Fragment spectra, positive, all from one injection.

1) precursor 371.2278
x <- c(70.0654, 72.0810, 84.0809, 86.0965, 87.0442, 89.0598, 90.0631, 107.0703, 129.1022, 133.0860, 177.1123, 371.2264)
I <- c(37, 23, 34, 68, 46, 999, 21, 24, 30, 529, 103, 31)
assignment <- c(NA, NA, NA, NA, "C4H7O2+", "C4H9O2+", NA, NA, NA, "C6H13O3+", "C8H17O4+ (C8H18O5 lost)", "C16H35O9+ (precursor)")
ID: Octaethylene glycol, OCCOCCOCCOCCOCCOCCOCCOCCO; C16H34O9, [M+H]+. No standard was run. Likely class: Organooxygen compounds. Observed at 2.5 min.
Ranked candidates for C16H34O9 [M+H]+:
  Octaethylene glycol, OCCOCCOCCOCCOCCOCCOCCOCCO, p=91%
  other, p=9%

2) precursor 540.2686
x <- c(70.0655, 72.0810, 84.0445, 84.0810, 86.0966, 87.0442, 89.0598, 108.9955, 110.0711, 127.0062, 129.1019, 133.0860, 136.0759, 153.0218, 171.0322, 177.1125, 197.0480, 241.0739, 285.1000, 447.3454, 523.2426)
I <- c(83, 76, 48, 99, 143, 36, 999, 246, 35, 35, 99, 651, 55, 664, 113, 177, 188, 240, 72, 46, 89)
assignment <- c("C4H8N+", "C4H10N+", "C4H6NO+", "C5H10N+", "C5H12N+", NA, NA, NA, NA, NA, "C6H13N2O+", NA, "C8H10NO+", NA, NA, NA, NA, "C10H14N2O3P+", NA, NA, "C23H36N6O6P+ (NH3 lost)")
ID: Formula C23H38N7O6P ([M+H]+), rings plus double bonds: 9. No structure assigned. Observed at 2.5 min.

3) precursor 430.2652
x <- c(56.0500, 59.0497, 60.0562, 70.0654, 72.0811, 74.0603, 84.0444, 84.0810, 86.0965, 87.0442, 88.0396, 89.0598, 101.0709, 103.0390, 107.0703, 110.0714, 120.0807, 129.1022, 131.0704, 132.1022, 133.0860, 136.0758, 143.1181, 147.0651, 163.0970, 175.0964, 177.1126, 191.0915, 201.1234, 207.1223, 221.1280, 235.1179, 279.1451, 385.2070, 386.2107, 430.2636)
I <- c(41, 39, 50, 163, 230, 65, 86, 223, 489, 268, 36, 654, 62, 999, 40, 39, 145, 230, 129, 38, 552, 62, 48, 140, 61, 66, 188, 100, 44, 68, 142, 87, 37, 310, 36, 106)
assignment <- c(NA, NA, NA, NA, NA, NA, NA, NA, NA, "C4H7O2+", NA, "C4H9O2+", NA, "C4H7O3+", NA, NA, NA, NA, "C6H11O3+", NA, "C6H13O3+", NA, NA, "C6H11O4+", "C7H15O4+", "C8H15O4+", "C8H17O4+", "C8H15O5+", NA, "C9H19O5+", NA, "C10H19O6+ (C8H21NO4 lost)", NA, "C16H33O10+ (C2H7N lost)", NA, "C18H40NO10+ (precursor)")
ID: The ion is C18H40NO10+. Observed at 2.5 min.

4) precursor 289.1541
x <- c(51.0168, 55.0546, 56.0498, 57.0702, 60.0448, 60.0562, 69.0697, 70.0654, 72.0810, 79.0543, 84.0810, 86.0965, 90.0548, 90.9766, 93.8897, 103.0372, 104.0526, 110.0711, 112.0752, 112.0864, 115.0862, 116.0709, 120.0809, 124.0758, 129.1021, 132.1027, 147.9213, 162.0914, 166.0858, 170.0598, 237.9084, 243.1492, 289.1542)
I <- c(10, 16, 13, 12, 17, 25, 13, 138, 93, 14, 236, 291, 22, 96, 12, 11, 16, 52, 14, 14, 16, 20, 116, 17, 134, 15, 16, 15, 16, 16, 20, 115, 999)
assignment <- c(NA, "C4H7+", "C3H6N+", "C4H9+", "C2H6NO+", NA, "C5H9+", "C4H8N+", "C4H10N+", "C6H7+", "C5H10N+", "C5H12N+", "C3H8NO2+ (C13H13NO lost)", NA, NA, NA, NA, NA, NA, NA, "C5H11N2O+ (C11H10O2 lost)", "C5H10NO2+ (C11H11NO lost)", "C8H10N+ (C8H11NO3 lost)", "C7H10NO+ (C9H11NO2 lost)", "C6H13N2O+ (C10H8O2 lost)", "C6H14NO2+ (C10H7NO lost)", NA, "C10H12NO+ (C6H9NO2 lost)", "C9H12NO2+ (C7H9NO lost)", "C11H8NO+ (C5H13NO2 lost)", NA, "C15H19N2O+ (CH2O2 lost)", "C16H21N2O3+ (precursor)")
ID: The ion is C16H21N2O3+. Likely class: Carboxylic acids and derivatives. Observed at 2.5 min.

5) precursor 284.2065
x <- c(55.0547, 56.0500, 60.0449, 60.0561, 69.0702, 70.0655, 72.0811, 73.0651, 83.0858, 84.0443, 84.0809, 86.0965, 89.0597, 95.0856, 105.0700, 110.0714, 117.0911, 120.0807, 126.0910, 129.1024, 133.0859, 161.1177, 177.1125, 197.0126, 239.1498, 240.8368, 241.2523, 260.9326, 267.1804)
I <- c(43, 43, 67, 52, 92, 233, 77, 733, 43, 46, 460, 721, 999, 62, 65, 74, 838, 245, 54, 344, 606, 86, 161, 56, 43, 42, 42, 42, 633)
assignment <- c("C4H7+", NA, NA, NA, "C5H9+", NA, NA, "C4H9O+", "C6H11+", NA, NA, NA, "C4H9O2+ (C8H21NO4 lost)", "C7H11+ (C5H19NO6 lost)", "C8H9+ (C4H21NO6 lost)", NA, "C6H13O2+ (C6H17NO4 lost)", NA, NA, NA, "C6H13O3+ (C6H17NO3 lost)", NA, NA, NA, "C10H23O6+ (C2H7N lost)", NA, NA, NA, "C12H27O6+ (NH3 lost)")
ID: The ion is C12H30NO6+. Observed at 2.6 min.

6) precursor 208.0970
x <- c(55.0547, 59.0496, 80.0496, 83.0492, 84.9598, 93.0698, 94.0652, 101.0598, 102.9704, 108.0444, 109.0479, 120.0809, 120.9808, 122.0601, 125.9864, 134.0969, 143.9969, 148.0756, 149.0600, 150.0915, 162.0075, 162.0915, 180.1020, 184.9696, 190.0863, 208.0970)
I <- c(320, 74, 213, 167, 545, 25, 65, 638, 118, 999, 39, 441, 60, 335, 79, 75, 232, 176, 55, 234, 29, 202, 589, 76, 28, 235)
assignment <- c("C4H7+ (C7H7NO3 lost)", "C3H7O+ (C8H7NO2 lost)", "C5H6N+ (C6H8O3 lost)", "C5H7O+ (C6H7NO2 lost)", NA, NA, "C6H8N+ (C5H6O3 lost)", "C5H9O2+ (C6H5NO lost)", NA, "C6H6NO+ (C5H8O2 lost)", NA, "C8H10N+ (C3H4O3 lost)", NA, "C7H8NO+ (C4H6O2 lost)", NA, "C9H12N+ (C2H2O3 lost)", NA, "C9H10NO+ (C2H4O2 lost)", "C9H9O2+ (C2H5NO lost)", "C9H12NO+ (C2H2O2 lost)", NA, "C10H12NO+ (CH2O2 lost)", "C10H14NO2+ (CO lost)", NA, NA, "C11H14NO3+ (precursor)")
ID: The ion is C11H14NO3+. Observed at 2.6 min.

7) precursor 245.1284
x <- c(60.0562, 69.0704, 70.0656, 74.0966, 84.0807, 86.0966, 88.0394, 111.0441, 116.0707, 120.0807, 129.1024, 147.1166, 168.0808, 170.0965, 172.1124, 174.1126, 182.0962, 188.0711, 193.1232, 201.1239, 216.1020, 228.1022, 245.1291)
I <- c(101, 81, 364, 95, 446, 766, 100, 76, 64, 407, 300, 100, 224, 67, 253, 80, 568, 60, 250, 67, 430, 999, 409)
assignment <- c(NA, "C5H9+ (C9H8N2O2 lost)", "C4H8N+ (C10H9NO2 lost)", "C4H12N+ (C10H5NO2 lost)", "C5H10N+ (C9H7NO2 lost)", "C5H12N+ (C9H5NO2 lost)", "C3H6NO2+ (C11H11N lost)", "C6H7O2+ (C8H10N2 lost)", "C5H10NO2+ (C9H7N lost)", "C8H10N+ (C6H7NO2 lost)", "C6H13N2O+ (C8H4O lost)", "C11H15+ (C3H2N2O2 lost)", "C12H10N+ (C2H7NO2 lost)", "C12H12N+ (C2H5NO2 lost)", "C12H14N+ (C2H3NO2 lost)", NA, "C13H12N+ (CH5NO2 lost)", "C11H10NO2+ (C3H7N lost)", NA, NA, "C13H14NO2+ (CH3N lost)", "C14H14NO2+ (NH3 lost)", "C14H17N2O2+ (precursor)")
ID: Tentative composition C14H17N2O2+. Observed at 2.6 min.

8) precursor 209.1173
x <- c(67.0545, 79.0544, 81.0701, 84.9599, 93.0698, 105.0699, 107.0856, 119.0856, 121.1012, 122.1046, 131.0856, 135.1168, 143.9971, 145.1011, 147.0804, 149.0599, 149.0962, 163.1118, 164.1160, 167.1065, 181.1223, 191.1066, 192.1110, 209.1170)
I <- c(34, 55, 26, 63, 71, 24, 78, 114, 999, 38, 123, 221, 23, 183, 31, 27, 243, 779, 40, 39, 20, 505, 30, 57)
assignment <- c(NA, "C6H7+ (C6H10O3 lost)", NA, NA, "C7H9+ (C5H8O3 lost)", NA, "C8H11+ (C4H6O3 lost)", "C9H11+ (C3H6O3 lost)", "C9H13+ (C3H4O3 lost)", NA, "C10H11+ (C2H6O3 lost)", "C10H15+ (C2H2O3 lost)", NA, "C11H13+ (CH2O2 + H2O lost)", NA, NA, "C10H13O+ (C2H4O2 lost)", "C11H15O+ (CH2O2 lost)", NA, NA, NA, "C12H15O2+ (H2O lost)", NA, "C12H17O3+ (precursor)")
ID: The ion is C12H17O3+. Observed at 2.7 min.

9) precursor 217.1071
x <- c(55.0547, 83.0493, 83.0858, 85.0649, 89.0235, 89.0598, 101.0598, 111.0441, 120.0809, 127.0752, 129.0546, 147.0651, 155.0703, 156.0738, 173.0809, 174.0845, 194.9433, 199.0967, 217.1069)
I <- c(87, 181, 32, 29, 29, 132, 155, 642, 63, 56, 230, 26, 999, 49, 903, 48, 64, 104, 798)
assignment <- c("C4H7+ (C6H10O5 lost)", "C5H7O+ (C5H10O4 lost)", NA, NA, NA, "C4H9O2+ (C6H8O3 lost)", "C5H9O2+ (C5H8O3 lost)", "C6H7O2+ (C4H10O3 lost)", NA, "C7H11O2+ (C3H6O3 lost)", "C6H9O3+ (C4H8O2 lost)", NA, "C8H11O3+ (C2H6O2 lost)", NA, "C8H13O4+ (C2H4O lost)", NA, NA, "C10H15O4+ (H2O lost)", "C10H17O5+ (precursor)")
ID: The ion is C10H17O5+. Observed at 2.7 min.

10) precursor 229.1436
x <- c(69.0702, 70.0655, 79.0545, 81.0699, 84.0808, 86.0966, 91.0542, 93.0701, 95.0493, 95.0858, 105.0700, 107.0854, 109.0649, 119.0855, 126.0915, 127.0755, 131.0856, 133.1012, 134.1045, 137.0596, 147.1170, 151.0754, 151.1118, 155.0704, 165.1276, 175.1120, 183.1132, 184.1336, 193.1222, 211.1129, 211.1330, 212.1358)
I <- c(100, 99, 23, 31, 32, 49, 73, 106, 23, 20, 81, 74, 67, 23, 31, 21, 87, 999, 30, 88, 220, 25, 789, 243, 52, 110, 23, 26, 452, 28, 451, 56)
assignment <- c("C5H9+ (C7H12O4 lost)", NA, NA, NA, NA, NA, "C7H7+ (C5H14O4 lost)", "C7H9+ (C5H12O4 lost)", NA, NA, "C8H9+ (C4H12O4 lost)", "C8H11+ (C4H10O4 lost)", "C7H9O+ (C5H12O3 lost)", NA, NA, NA, "C10H11+ (C2H10O4 lost)", "C10H13+ (C2H8O4 lost)", NA, NA, "C11H15+ (CH6O4 lost)", NA, "C10H15O+ (C2H6O3 lost)", "C8H11O3+ (C4H10O lost)", "C11H17O+ (CH2O2 + H2O lost)", "C12H15O+ (3 H2O lost)", NA, NA, "C12H17O2+ (2 H2O lost)", NA, "C12H19O3+ (H2O lost)", NA)
ID: Likely formula C12H20O4 ([M+H]+, ion C12H21O4+). Observed at 2.7 min.
Ranked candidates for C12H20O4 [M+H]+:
  11-hydroxy-9,10-dihydrojasmonic acid, CC(O)CCCC1C(=O)CCC1CC(=O)O, p=9%
  12-hydroxy-9,10-dihydrojasmonic acid, O=C(O)CC1CCC(=O)C1CCCCCO, p=6%
  CCC(O)CCC1C(=O)CCC1CC(=O)O (in silico), p=3%
  other, p=82%

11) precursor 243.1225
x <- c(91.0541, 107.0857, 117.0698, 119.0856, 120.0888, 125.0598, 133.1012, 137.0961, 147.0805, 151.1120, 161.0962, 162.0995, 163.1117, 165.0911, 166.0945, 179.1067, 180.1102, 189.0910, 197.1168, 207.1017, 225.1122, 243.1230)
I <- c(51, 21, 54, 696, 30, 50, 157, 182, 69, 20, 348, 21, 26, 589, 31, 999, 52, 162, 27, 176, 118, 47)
assignment <- c("C7H7+ (C5H12O5 lost)", NA, "C9H9+ (C3H10O5 lost)", "C9H11+ (C3H8O5 lost)", NA, "C7H9O2+ (C5H10O3 lost)", "C10H13+ (C2H6O5 lost)", "C9H13O+ (C3H6O4 lost)", "C10H11O+ (C2H8O4 lost)", NA, "C11H13O+ (CH6O4 lost)", NA, NA, "C10H13O2+ (C2H6O3 lost)", NA, "C11H15O2+ (CH2O2 + H2O lost)", NA, "C12H13O2+ (3 H2O lost)", NA, "C12H15O3+ (2 H2O lost)", "C12H17O4+ (H2O lost)", "C12H19O5+ (precursor)")
ID: The ion is C12H19O5+. Observed at 2.7 min.

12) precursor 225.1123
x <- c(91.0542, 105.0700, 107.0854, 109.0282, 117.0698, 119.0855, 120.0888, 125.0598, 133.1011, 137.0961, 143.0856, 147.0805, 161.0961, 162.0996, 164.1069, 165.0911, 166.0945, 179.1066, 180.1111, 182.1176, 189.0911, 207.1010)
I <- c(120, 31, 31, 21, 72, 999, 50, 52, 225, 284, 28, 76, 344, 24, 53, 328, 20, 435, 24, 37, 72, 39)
assignment <- c("C7H7+ (C5H10O4 lost)", NA, NA, NA, "C9H9+ (C3H8O4 lost)", "C9H11+ (C3H6O4 lost)", NA, "C7H9O2+ (C5H8O2 lost)", "C10H13+ (C2H4O4 lost)", "C9H13O+ (C3H4O3 lost)", NA, "C10H11O+ (C2H6O3 lost)", "C11H13O+ (CH2O2 + H2O lost)", NA, NA, "C10H13O2+ (C2H4O2 lost)", NA, "C11H15O2+ (CH2O2 lost)", NA, NA, "C12H13O2+ (2 H2O lost)", NA)
ID: The ion is C12H17O4+. Observed at 2.7 min.

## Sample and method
Sample origin: Homo sapiens
Acquired on: Q Exactive
Sample: treatment: stored in buffer; method: C18 RP UHPLC positive, Q Exactive; material: stool
Dataset: Neurogerm Core buffer-stored samples.
